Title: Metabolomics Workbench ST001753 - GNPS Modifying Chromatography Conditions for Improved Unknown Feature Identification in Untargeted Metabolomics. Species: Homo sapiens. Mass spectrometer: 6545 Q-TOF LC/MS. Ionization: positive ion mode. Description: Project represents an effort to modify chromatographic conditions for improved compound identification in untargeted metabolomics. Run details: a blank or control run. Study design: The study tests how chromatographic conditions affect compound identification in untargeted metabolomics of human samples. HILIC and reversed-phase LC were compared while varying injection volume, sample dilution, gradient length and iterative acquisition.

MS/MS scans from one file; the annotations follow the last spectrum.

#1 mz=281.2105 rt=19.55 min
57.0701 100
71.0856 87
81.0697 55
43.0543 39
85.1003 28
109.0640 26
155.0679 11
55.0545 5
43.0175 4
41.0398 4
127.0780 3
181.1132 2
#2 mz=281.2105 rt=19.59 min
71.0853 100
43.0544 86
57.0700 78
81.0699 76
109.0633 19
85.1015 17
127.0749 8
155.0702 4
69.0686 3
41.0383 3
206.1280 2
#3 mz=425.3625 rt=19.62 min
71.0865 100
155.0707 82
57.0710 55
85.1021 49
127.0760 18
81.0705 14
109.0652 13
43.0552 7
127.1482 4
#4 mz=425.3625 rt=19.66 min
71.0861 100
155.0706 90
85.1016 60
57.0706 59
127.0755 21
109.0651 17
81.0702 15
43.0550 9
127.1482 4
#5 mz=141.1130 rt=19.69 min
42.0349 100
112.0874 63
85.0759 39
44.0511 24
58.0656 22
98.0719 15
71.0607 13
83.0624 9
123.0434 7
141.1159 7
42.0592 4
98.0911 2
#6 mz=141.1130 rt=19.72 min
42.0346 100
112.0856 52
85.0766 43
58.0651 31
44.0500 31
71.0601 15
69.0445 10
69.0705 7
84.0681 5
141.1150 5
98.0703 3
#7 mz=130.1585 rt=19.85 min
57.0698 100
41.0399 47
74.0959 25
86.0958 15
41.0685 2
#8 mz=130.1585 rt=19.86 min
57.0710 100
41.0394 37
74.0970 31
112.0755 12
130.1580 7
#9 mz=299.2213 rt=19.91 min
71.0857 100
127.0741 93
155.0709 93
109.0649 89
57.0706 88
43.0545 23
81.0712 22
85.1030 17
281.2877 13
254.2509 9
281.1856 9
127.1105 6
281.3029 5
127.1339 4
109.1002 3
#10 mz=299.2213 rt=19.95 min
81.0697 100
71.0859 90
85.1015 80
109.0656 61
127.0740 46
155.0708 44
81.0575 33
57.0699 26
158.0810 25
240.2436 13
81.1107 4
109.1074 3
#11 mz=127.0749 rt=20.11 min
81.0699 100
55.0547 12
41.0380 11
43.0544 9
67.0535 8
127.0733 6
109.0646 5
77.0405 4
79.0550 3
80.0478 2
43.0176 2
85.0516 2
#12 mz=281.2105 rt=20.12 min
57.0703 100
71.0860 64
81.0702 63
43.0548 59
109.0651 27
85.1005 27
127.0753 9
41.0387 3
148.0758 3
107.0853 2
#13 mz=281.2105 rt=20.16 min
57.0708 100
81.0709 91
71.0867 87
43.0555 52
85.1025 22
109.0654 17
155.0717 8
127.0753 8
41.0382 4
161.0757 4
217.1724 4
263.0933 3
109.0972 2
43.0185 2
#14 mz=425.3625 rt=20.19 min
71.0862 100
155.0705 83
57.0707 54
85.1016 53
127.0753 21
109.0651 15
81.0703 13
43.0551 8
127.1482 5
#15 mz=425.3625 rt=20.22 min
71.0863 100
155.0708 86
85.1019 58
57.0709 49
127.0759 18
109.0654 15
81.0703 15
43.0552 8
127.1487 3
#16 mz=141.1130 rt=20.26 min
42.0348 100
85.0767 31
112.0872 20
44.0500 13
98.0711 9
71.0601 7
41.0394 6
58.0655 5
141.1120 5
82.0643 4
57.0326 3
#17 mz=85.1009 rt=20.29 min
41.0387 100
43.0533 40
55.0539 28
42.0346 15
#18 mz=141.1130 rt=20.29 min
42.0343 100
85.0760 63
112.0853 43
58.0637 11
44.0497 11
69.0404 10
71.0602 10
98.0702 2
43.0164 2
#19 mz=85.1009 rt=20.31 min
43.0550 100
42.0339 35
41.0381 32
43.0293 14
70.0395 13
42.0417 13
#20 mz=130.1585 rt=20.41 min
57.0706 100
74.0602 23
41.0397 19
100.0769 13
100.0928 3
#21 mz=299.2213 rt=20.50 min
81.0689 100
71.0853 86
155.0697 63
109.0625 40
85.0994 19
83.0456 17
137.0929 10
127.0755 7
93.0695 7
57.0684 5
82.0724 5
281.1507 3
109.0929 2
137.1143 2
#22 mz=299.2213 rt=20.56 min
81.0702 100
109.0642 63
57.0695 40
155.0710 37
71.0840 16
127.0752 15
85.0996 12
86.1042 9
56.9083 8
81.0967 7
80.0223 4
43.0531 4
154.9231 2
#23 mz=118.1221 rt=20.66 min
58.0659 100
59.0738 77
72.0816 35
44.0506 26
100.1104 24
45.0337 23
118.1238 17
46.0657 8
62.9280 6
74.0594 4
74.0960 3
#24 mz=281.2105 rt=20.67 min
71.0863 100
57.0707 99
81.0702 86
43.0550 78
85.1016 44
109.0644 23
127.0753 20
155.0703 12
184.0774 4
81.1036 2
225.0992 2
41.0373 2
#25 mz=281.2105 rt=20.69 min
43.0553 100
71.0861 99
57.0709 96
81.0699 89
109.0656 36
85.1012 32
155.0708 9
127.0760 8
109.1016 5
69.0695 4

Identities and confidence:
1 (281.2105): Main product ions: 81.0697 C6H9+, 71.0856 C5H11+, 57.0701 C4H9+, 43.0543 C3H7+. The ion is C17H29O3+.
2 (281.2105): The ion is C17H29O3+.
3 (425.3625): DINCH, C26H48O4, [M+H]+, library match (level 2). SMILES CC(C)CCCCCCOC(=O)C1CCCCC1C(=O)OCCCCCCC(C)C
4 (425.3625): Fragment formulas: 155.0706 C8H11O3+, 127.0755 C7H11O2+, 109.0651 C7H9O+, 85.1016 C6H13+, 71.0861 C5H11+, 57.0706 C4H9+. [M+H]+, C26H48O4, CC(C)CCCCCCOC(=O)C1CCCCC1C(=O)OCCCCCCC(C)C, DINCH [level 2]
5 (141.1130): Fragments: 112.0874 C5H10N3+, 98.0719 C4H8N3+, 85.0759 C4H9N2+, 71.0607 C3H7N2+, 58.0656 C3H8N+, 42.0349 C2H4N+. Putatively Methenamine (C6H12N4, [M+H]+): C1N2CN3CN1CN(C2)C3. (Organoheterocyclic compounds > Triazinanes)
6 (141.1130): Assigned ions: 85.0766 C4H9N2+, 58.0651 C3H8N+, 42.0346 C2H4N+. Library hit: Methenamine; C6H12N4; [M+H]+; C1N2CN3CN1CN(C2)C3. Belongs to Organoheterocyclic compounds > Triazinanes.
7 (130.1585): The ion is C8H20N+. Class: Organonitrogen compounds.
8 (130.1585): Main product ions: 74.0970 C4H12N+, 57.0710 C4H9+, 41.0394 C3H5+. The ion is C8H20N+. Class: Organonitrogen compounds.
9 (299.2213): Fragment formulas: 155.0709 C8H11O3+, 109.0649 C7H9O+, 71.0857 C5H11+, 57.0706 C4H9+, 43.0545 C3H7+. Likely formula C17H30O4 ([M+H]+, ion C17H31O4+).
Chance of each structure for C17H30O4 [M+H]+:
  2-(7-methyloctoxycarbonyl)cyclohexane-1-carboxylic acid, CC(C)CCCCCCOC(=O)C1CCCCC1C(=O)O (in silico): 7%
  Mono-isononyl-cyclohexane-1,2-dicarboxylate, CCCCC(C)CCCOC(=O)C1CCCCC1C(=O)O: 5%
  other: 88%
10 (299.2213): Main product ions: 81.0697 C6H9+, 71.0859 C5H11+. Likely formula C17H30O4 ([M+H]+, ion C17H31O4+).
Chance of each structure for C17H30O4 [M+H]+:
  2-(7-methyloctoxycarbonyl)cyclohexane-1-carboxylic acid, CC(C)CCCCCCOC(=O)C1CCCCC1C(=O)O (in silico): 7%
  Mono-isononyl-cyclohexane-1,2-dicarboxylate, CCCCC(C)CCCOC(=O)C1CCCCC1C(=O)O: 5%
  other: 88%
11 (127.0749): Fragment formulas: 81.0699 C6H9+, 55.0547 C4H7+, 43.0544 C3H7+, 41.0380 C3H5+. The ion is C7H11O2+.
12 (281.2105): The ion is C17H29O3+.
13 (281.2105): Fragments: 81.0709 C6H9+, 57.0708 C4H9+. The ion is C17H29O3+.
14 (425.3625): Fragments: 155.0705 C8H11O3+, 85.1016 C6H13+, 71.0862 C5H11+, 57.0707 C4H9+. [M+H]+ of DINCH (C26H48O4); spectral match. C(CCCCCOC(=O)C1CCCCC1C(=O)OCCCCCCC(C)C)C(C)C
15 (425.3625): [M+H]+, C26H48O4, CC(C)CCCCCCOC(=O)C1CCCCC1C(=O)OCCCCCCC(C)C, DINCH [level 2]
16 (141.1130): Assigned ions: 85.0767 C4H9N2+, 42.0348 C2H4N+. Putatively Methenamine (C6H12N4, [M+H]+): C1N2CN3CN1CN(C2)C3. Compound class: Organoheterocyclic compounds > Triazinanes.
17 (85.1009): The ion is C6H13+.
Chance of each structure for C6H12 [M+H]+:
  4-Methyl-1-pentene, C=CCC(C)C: 15%
  other: 85%
18 (141.1130): C6H12N4, seen as [M+H]+. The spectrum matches Methenamine, C1N2CN3CN1CN(C2)C3 (MSI level 2). Belongs to Triazinanes.
19 (85.1009): The ion is C6H13+. Another ion of the same compound would help confirm this.
20 (130.1585): The ion is C8H20N+. Class: Organonitrogen compounds.
21 (299.2213): Likely formula C17H30O4 ([M+H]+, ion C17H31O4+).
Chance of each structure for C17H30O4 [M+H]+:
  2-(7-methyloctoxycarbonyl)cyclohexane-1-carboxylic acid, CC(C)CCCCCCOC(=O)C1CCCCC1C(=O)O (in silico): 7%
  Mono-isononyl-cyclohexane-1,2-dicarboxylate, CCCCC(C)CCCOC(=O)C1CCCCC1C(=O)O: 5%
  other: 88%
22 (299.2213): Fragments: 155.0710 C8H11O3+, 109.0642 C7H9O+, 81.0702 C6H9+, 57.0695 C4H9+. Likely formula C17H30O4 ([M+H]+, ion C17H31O4+).
Chance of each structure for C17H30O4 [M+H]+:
  2-(7-methyloctoxycarbonyl)cyclohexane-1-carboxylic acid, CC(C)CCCCCCOC(=O)C1CCCCC1C(=O)O (in silico): 7%
  Mono-isononyl-cyclohexane-1,2-dicarboxylate, CCCCC(C)CCCOC(=O)C1CCCCC1C(=O)O: 5%
  other: 88%
23 (118.1221): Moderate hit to N,N-Diethylethanolamine, CCN(CC)CCO; C6H15NO as [M+H]+. The formula is firmer than the structure. Compound class: Organic nitrogen compounds > Organonitrogen compounds.
24 (281.2105): Main product ions: 71.0863 C5H11+, 57.0707 C4H9+. The ion is C17H29O3+.
25 (281.2105): The ion is C17H29O3+.
